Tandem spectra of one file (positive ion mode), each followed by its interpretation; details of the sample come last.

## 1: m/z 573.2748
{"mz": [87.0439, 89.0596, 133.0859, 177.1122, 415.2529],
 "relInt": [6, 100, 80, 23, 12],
 "ion": ["C4H7O2+", "C4H9O2+", "C6H13O3+", "C8H17O4+", "C18H39O10+"]}
Annotation?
Best formula C24H44O15 as [M+H]+; not identified further. Elutes at 8.9 min.

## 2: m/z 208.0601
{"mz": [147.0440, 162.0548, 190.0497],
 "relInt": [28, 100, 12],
 "ion": ["C9H7O2+ (loss of CH3NO2)", "C9H8NO2+ (loss of CH2O2)", "C10H8NO3+ (loss of H2O)"]}
What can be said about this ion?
The ion is C10H10NO4+. Elutes at 8.9 min.
Chance of each structure for C10H9NO4 [M+H]+: 6,8-dihydroxy-3,4-dihydroisoquinoline-3-carboxylic acid, O=C(O)C1Cc2cc(O)cc(O)c2C=N1 9%; 2-methyl-5,6-dioxo-1,3-dihydroindole-2-carboxylic acid, CC1(C(=O)O)CC2=CC(=O)C(=O)C=C2N1 5%; JS-1, O=C(O)C1Cc2cc(O)c(O)cc2C=N1 3%; not listed 83%

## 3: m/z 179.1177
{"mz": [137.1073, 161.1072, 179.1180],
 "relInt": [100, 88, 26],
 "ion": ["C8H13N2+ (loss of C2H2O)", "C10H13N2+ (loss of H2O)", "C10H15N2O+ (precursor)"]}
Best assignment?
The ion is C10H15N2O+. Elutes at 8.9 min.

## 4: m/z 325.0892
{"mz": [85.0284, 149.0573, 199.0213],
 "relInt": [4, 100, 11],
 "ion": ["C4H5O2+", "C7H10NaO2+", "C6H8NaO6+"]}
Which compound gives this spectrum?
C13H18NaO8+; most likely C13H18O8 as [M+Na]+. No structure assigned. Elutes at 8.6 min.

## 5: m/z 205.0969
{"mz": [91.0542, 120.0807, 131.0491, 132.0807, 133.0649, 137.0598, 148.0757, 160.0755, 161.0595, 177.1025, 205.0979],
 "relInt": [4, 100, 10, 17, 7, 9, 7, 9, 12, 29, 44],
 "ion": ["C7H7+", "C8H10N+ (loss of C3H3NO2)", "C9H7O+ (loss of C2H6N2O)", "C9H10N+ (loss of C2H3NO2)", "C9H9O+ (loss of C2H4N2O)", "C8H9O2+ (loss of C3H4N2)", "C9H10NO+ (loss of C2H3NO)", "C10H10NO+ (loss of CH3NO)", "C10H9O2+ (loss of CH4N2)", "C10H13N2O+ (loss of CO)", "C11H13N2O2+ (precursor)"]}
Annotation?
The ion is C11H13N2O2+. Elutes at 8.9 min.

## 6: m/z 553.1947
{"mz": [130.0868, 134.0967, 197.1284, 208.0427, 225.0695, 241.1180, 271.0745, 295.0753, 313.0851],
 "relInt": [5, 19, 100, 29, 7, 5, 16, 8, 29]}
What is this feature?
Unassigned. Elutes at 8.6 min.

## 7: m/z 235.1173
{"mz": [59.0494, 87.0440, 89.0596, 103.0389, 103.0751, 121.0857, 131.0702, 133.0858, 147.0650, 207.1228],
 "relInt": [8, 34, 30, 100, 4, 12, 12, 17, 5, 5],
 "ion": ["C3H7O+", "C4H7O2+", "C4H9O2+", "C4H7O3+", "C5H11O2+", "C5H13O3+", "C6H11O3+", "C6H13O3+", "C6H11O4+ (loss of C4H8O2)", "C9H19O5+ (loss of CO)"]}
Which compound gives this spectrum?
C10H19O6+; most likely C10H18O6 as [M+H]+. No structure assigned. Elutes at 8.7 min.
Chance of each structure: O=C1COCCOCCOCCOCCO1 as [M+H]+ (in silico) 12%; O=C(CO)OCCOCCOCCOCCO as [M+H-H2O]+ 5%; not listed 83%

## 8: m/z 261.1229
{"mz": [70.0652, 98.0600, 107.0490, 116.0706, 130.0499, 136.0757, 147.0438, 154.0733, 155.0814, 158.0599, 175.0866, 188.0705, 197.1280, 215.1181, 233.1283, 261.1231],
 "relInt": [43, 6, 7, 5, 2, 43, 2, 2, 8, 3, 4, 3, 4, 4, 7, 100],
 "ion": ["C4H8N+", "C5H8NO+", "C7H7O+", "", "", "C8H10NO+", "C9H7O2+", "", "C7H11N2O2+", "", "", "", "", "", "C13H17N2O2+ (loss of CO)", "C14H17N2O3+ (precursor)"]}
What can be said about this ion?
Tentative: cyclo(tyrosyl-prolyl) (C14H16N2O3, [M+H]+), O=C1C(Cc2ccc(O)cc2)N=C(O)C2CCCN12, or a close isomer. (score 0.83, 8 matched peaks). Elutes at 8.8 min.

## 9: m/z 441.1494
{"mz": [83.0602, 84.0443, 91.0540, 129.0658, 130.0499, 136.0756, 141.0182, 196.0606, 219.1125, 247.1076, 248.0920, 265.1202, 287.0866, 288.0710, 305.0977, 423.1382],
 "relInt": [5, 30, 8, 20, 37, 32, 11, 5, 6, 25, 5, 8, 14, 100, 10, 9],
 "ion": ["C4H7N2+", "C4H6NO+", "C7H7+", "C5H9N2O2+", "C5H8NO3+", "C8H10NO+", "C6H5O4+", "C9H10NO4+", "C12H15N2O2+", "C13H15N2O3+", "C13H14NO4+", "", "C11H15N2O7+", "C11H14NO8+", "C11H17N2O8+", "C19H23N2O9+ (loss of H2O)"]}
Annotation?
C19H25N2O10+; most likely C19H24N2O10 as [M+H]+. No structure assigned. Elutes at 8.7 min.
Chance of each structure for C19H24N2O10 [M+H]+: NC(=O)CCC(NC(=O)Cc1ccccc1)C(=O)OC1OC(C(=O)O)C(O)C(O)C1O (in silico) 13%; not listed 87%

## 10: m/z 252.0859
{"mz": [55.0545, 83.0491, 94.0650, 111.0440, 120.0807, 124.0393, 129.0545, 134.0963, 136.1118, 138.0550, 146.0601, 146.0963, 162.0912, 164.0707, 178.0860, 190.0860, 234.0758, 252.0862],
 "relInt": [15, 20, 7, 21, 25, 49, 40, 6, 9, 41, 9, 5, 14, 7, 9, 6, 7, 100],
 "ion": ["C4H7+", "C5H7O+", "C6H8N+", "C6H7O2+", "C8H10N+", "C6H6NO2+", "C6H9O3+", "C9H12N+", "C9H14N+", "C7H8NO2+", "C9H8NO+", "C10H12N+", "C10H12NO+ (loss of C2H2O4)", "C9H10NO2+ (loss of C3H4O3)", "C10H12NO2+ (loss of C2H2O3)", "C11H12NO2+ (loss of CH2O3)", "C12H12NO4+ (loss of H2O)", "C12H14NO5+ (precursor)"]}
What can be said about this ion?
Ion formula probably C12H14NO5+. Elutes at 8.8 min.

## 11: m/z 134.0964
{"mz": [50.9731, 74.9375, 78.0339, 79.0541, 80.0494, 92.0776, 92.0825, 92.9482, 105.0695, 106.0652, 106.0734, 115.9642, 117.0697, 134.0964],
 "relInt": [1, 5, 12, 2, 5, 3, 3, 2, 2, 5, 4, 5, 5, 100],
 "ion": ["", "", "C5H4N+ (loss of C4H8)", "C6H7+ (loss of C3H5N)", "C5H6N+ (loss of C4H6)", "", "", "", "C8H9+ (loss of CH3N)", "C7H8N+ (loss of C2H4)", "", "", "C9H9+ (loss of NH3)", "C9H12N+ (precursor)"]}
Which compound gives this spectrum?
The ion is C9H12N+. Possibly formed in the source. Elutes at 8.6 min.

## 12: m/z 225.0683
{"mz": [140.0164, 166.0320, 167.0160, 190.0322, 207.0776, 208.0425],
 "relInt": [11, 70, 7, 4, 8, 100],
 "ion": ["C6H6NOS+ (loss of C4H7NO)", "C8H8NOS+ (loss of C2H5NO)", "C8H7O2S+ (loss of C2H6N2)", "C10H8NOS+ (loss of H2O + NH3)", "", "C10H10NO2S+ (loss of NH3)"]}
Which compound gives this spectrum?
The ion is C10H13N2O2S+. Elutes at 8.6 min.

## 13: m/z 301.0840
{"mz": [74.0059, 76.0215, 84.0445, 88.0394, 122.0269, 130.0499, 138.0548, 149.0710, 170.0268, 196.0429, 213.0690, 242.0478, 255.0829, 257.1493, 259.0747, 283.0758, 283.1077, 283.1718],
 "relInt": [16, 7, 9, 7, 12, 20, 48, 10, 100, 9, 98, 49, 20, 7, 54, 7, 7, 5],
 "ion": ["C2H4NS+", "C2H6NS+", "C4H6NO+", "C3H6NO2+", "C3H8NO2S+", "C5H8NO3+", "C7H8NO2+", "C8H9N2O+", "C7H8NO2S+", "C9H10NO2S+", "C9H13N2O2S+ (loss of C3H4O3)", "C10H12NO4S+ (loss of C2H5NO)", "", "", "C10H15N2O4S+ (loss of C2H2O)", "", "", ""]}
What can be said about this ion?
C12H17N2O5S+; most likely C12H16N2O5S as [M+H]+. No structure assigned. Elutes at 8.9 min.

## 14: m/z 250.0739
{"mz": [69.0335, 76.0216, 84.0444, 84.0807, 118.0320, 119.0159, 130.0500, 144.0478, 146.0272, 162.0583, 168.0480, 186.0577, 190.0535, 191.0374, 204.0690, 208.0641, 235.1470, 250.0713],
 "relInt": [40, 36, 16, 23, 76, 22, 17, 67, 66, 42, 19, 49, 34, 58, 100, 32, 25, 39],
 "ion": ["C4H5O+", "C2H6NS+", "C4H6NO+", "C5H10N+", "C4H8NOS+", "C4H7O2S+", "C5H8NO3+", "C6H10NOS+", "C5H8NO2S+", "C6H12NO2S+ (loss of C3H4O3)", "C8H10NOS+ (loss of CH6O4)", "C8H12NO2S+ (loss of CH2O2 + H2O)", "C7H12NO3S+ (loss of C2H4O2)", "C7H11O4S+ (loss of C2H5NO)", "C8H14NO3S+ (loss of CH2O2)", "C7H14NO4S+ (loss of C2H2O)", "", "C9H16NO5S+ (precursor)"]}
What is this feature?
C9H16NO5S+; most likely C9H15NO5S as [M+H]+. No structure assigned. Elutes at 8.6 min.
Chance of each structure for C9H15NO5S [M+H]+: CC(=O)NC(CSCC(C)C(=O)O)C(=O)O 35%; 3-[(2R)-2-acetamido-2-carboxyethyl]sulfanylbutanoic acid, CC(=O)NC(CSC(C)CC(=O)O)C(=O)O 26%; not listed 39%

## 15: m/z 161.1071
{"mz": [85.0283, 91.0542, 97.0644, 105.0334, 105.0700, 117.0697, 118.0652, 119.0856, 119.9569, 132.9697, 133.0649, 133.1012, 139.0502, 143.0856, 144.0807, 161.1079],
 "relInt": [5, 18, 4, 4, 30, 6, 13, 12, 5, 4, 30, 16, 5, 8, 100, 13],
 "ion": ["", "C7H7+ (loss of C3H6N2)", "", "", "C8H9+ (loss of C2H4N2)", "C9H9+ (loss of CH4N2)", "C8H8N+ (loss of C2H5N)", "C9H11+ (loss of CH2N2)", "", "", "", "", "", "", "C10H10N+ (loss of NH3)", "C10H13N2+ (precursor)"]}
What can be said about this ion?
C10H13N2+; most likely C10H12N2 as [M+H]+. No structure assigned. Elutes at 8.8 min.
Chance of each structure for C10H12N2 [M+H]+: Anatabine, C1=CCC(c2cccnc2)NC1 14%; not listed 86%

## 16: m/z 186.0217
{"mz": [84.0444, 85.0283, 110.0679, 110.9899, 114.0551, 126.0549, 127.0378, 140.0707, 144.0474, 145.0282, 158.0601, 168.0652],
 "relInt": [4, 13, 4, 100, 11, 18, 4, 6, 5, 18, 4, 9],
 "ion": ["C4H6NO+", "C4H5O2+", "", "C5H3OS+ (loss of C2H5NO2)", "C5H8NO2+ (loss of C2OS)", "C6H8NO2+ (loss of COS)", "", "", "", "", "", ""]}
What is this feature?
C7H8NO3S+; most likely C7H7NO3S as [M+H]+. No structure assigned. Elutes at 8.9 min.

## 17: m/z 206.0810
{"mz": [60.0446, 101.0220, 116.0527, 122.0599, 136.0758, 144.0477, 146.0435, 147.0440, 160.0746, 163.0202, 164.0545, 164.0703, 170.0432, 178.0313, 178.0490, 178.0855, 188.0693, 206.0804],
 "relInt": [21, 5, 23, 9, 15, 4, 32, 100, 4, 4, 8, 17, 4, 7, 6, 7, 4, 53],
 "ion": ["C2H6NO+", "", "", "C7H8NO+ (loss of C4H4O2)", "C8H10NO+ (loss of C3H2O2)", "", "", "C9H7O2+ (loss of C2H5NO)", "", "", "", "C9H10NO2+ (loss of C2H2O)", "", "", "C9H8NO3+ (loss of C2H4)", "C10H12NO2+ (loss of CO)", "", "C11H12NO3+ (precursor)"]}
Best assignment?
The ion is C11H12NO3+. Elutes at 8.6 min.

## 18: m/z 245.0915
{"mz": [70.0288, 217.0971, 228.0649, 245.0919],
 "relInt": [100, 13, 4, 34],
 "ion": ["C3H4NO+", "C12H13N2O2+ (loss of CO)", "C13H10NO3+ (loss of NH3)", "C13H13N2O3+ (precursor)"]}
What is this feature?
The ion is C13H13N2O3+. Elutes at 8.8 min.

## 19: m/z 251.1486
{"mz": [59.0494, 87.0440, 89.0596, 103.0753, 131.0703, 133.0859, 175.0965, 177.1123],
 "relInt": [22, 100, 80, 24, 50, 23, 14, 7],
 "ion": ["C3H7O+", "C4H7O2+", "C4H9O2+", "C5H11O2+", "C6H11O3+", "C6H13O3+", "C8H15O4+ (loss of C3H8O2)", "C8H17O4+ (loss of C3H6O2)"]}
Identity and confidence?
C11H23O6+; most likely C11H22O6 as [M+H]+. No structure assigned. Elutes at 8.6 min.
Chance of each structure for C11H22O6 [M+H]+: methyl 3-[2-[2-(2-methoxyethoxy)ethoxy]ethoxy]propanoate, COCCOCCOCCOCCC(=O)OC 22%; not listed 78%

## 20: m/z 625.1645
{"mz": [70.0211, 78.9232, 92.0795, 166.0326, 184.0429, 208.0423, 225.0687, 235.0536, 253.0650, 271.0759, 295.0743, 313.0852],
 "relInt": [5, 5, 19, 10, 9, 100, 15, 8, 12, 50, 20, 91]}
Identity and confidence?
No confident match or formula. Elutes at 8.6 min.

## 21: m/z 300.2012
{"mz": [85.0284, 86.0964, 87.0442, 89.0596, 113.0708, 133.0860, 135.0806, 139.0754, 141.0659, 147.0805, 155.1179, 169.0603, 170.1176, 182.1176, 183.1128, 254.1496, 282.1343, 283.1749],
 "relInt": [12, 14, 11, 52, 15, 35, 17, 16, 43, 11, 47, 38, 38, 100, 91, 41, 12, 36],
 "ion": ["C4H5O2+", "", "C4H7O2+", "C4H9O2+", "", "C6H13O3+", "C9H11O+", "C8H11O2+", "", "C10H11O+", "", "", "C9H16NO2+", "C10H16NO2+", "", "", "", "C12H27O7+ (loss of NH3)"]}
Which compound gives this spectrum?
The ion is C12H30NO7+. Elutes at 8.6 min.

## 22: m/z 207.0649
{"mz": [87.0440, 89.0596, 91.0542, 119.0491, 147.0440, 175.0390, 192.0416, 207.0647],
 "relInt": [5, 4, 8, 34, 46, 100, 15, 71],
 "ion": ["", "", "C7H7+ benzyl/tropylium", "C8H7O+ (loss of C3H4O3)", "C9H7O2+ coumaroyl acylium", "C10H7O3+ (loss of CH4O)", "C10H8O4+•", "C11H11O4+ (precursor)"]}
Annotation?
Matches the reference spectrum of Sinapic acid. Formula C11H12O5, ion [M+H-H2O]+, structure COc1cc(C=CC(=O)O)cc(OC)c1O. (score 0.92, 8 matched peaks). Elutes at 8.6 min.

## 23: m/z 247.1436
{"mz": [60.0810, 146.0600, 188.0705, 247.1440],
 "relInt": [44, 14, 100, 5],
 "ion": ["C3H10N+ protonated trimethylamine", "C9H8NO+", "C11H10NO2+ from *C(Cc1c[nH]c2ccccc12)C(=O)O", "C14H19N2O2+ (precursor)"]}
Identity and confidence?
Best structure, with high confidence: Hypaphorine, C[N+](C)(C)C(Cc1c[nH]c2ccccc12)C(=O)O (C14H19N2O2, [M]+). Elutes at 8.8 min.
Chance of each structure for C14H19N2O2 [M]+: Hypaphorine, C[N+](C)(C)C(Cc1c[nH]c2ccccc12)C(=O)O 90%; not listed 10%

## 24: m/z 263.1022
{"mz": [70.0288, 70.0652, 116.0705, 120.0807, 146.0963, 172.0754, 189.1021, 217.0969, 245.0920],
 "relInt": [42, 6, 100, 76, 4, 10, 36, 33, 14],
 "ion": ["C3H4NO+", "C4H8N+", "C5H10NO2+", "C8H10N+", "C10H12N+", "C11H10NO+ (loss of C2H5NO3)", "C11H13N2O+ (loss of C2H2O3)", "C12H13N2O2+ (loss of CH2O2)", "C13H13N2O3+ (loss of H2O)"]}
Best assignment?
C13H15N2O4+; most likely C13H14N2O4 as [M+H]+. No structure assigned. Elutes at 8.8 min.
Chance of each structure: O=C(O)CC1NC(=O)C(Cc2ccccc2)NC1=O as [M+H]+ 33%; 5-benzyl-1-methyl-3,6-dioxopiperazine-2-carboxylic acid, CN1C(=O)C(Cc2ccccc2)NC(=O)C1C(=O)O as [M+H]+ 6%; Asp-Phe, NC(CC(=O)O)C(=O)NC(Cc1ccccc1)C(=O)O as [M+H-H2O]+ 6%; 6-amino-3-benzyl-1,4-oxazocane-2,5,8-trione, NC1CC(=O)OC(=O)C(Cc2ccccc2)NC1=O as [M+H]+ 5%; not listed 50%

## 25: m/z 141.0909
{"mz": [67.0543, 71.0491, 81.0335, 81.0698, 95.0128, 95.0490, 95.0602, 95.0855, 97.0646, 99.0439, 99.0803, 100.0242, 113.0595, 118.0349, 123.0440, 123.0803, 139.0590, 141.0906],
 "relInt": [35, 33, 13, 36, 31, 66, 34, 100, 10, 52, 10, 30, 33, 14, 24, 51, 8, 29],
 "ion": ["C5H7+ (loss of C3H6O2)", "C4H7O+ (loss of C4H6O)", "C5H5O+ (loss of C3H8O)", "C6H9+ (loss of C2H4O2)", "", "C6H7O+ (loss of C2H6O)", "", "C7H11+ (loss of CH2O2)", "", "C5H7O2+ (loss of C3H6)", "C6H11O+ (loss of C2H2O)", "", "C6H9O2+ (loss of C2H4)", "", "", "C8H11O+ (loss of H2O)", "", "C8H13O2+ (precursor)"]}
What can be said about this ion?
The ion is C8H13O2+. Possibly formed in the source. Elutes at 8.9 min.

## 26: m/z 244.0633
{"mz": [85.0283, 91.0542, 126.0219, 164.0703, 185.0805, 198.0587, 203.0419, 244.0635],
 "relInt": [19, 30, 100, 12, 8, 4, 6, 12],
 "ion": ["C4H5O2+", "C7H7+", "C2H8NO3S+", "C9H10NO2+ (loss of CH4O2S)", "C9H13O4+ (loss of CHNS)", "C9H12NO2S+ (loss of CH2O2)", "", "C10H14NO4S+ (precursor)"]}
What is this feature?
C10H14NO4S+; most likely C10H13NO4S as [M+H]+. No structure assigned. Elutes at 8.7 min.
Chance of each structure for C10H13NO4S [M+H]+: phenylacetyltaurine, O=C(Cc1ccccc1)NCCS(=O)(=O)O 45%; not listed 55%

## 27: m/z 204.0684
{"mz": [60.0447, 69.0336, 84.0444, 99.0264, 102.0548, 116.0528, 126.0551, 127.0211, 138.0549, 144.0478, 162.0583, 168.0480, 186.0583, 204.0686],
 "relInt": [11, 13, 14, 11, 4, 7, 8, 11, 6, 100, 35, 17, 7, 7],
 "ion": ["C2H6NO+", "C4H5O+", "C4H6NO+", "C5H7S+", "C4H8NO2+", "C5H10NS+ (loss of C3H4O3)", "C6H8NO2+ (loss of C2H6OS)", "C6H7OS+ (loss of C2H7NO2)", "C7H8NO2+ (loss of CH6OS)", "C6H10NOS+ (loss of C2H4O2)", "C6H12NO2S+ (loss of C2H2O)", "C8H10NOS+ (loss of 2 H2O)", "C8H12NO2S+ (loss of H2O)", "C8H14NO3S+ (precursor)"]}
What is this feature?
The ion is C8H14NO3S+. Elutes at 8.6 min.

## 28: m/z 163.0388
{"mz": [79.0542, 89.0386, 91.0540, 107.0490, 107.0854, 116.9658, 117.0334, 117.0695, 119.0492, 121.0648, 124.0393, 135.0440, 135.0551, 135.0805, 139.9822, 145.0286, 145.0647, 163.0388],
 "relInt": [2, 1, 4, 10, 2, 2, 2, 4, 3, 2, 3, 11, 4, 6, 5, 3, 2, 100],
 "ion": ["C6H7+ (loss of C3O3)", "C7H5+ (loss of C2H2O3)", "C7H7+ (loss of C2O3)", "C7H7O+ (loss of C2O2)", "", "", "C8H5O+ (loss of CH2O2)", "", "C8H7O+ (loss of CO2)", "", "", "C8H7O2+ (loss of CO)", "", "", "", "C9H5O2+ (loss of H2O)", "", "C9H7O3+ (precursor)"]}
What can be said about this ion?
The ion is C9H7O3+. Elutes at 8.8 min.

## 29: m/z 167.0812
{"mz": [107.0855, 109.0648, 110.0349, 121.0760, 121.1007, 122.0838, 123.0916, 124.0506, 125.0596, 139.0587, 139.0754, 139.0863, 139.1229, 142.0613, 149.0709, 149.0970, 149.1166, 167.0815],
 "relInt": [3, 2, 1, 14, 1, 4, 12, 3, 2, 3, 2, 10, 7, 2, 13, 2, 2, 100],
 "ion": ["", "C7H9O+ (loss of CH2N2O)", "", "C7H9N2+ (loss of CH2O2)", "", "C7H10N2+•", "C7H11N2+ (loss of CO2)", "", "C7H9O2+ (loss of CH2N2)", "", "", "C7H11N2O+ (loss of CO)", "", "", "C8H9N2O+ (loss of H2O)", "", "", "C8H11N2O2+ (precursor)"]}
Annotation?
The ion is C8H11N2O2+. Elutes at 8.8 min.

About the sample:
Organism or sample type: Homo sapiens
Material: urine
Method: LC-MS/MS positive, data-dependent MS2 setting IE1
Treatment: nonsmokers
Data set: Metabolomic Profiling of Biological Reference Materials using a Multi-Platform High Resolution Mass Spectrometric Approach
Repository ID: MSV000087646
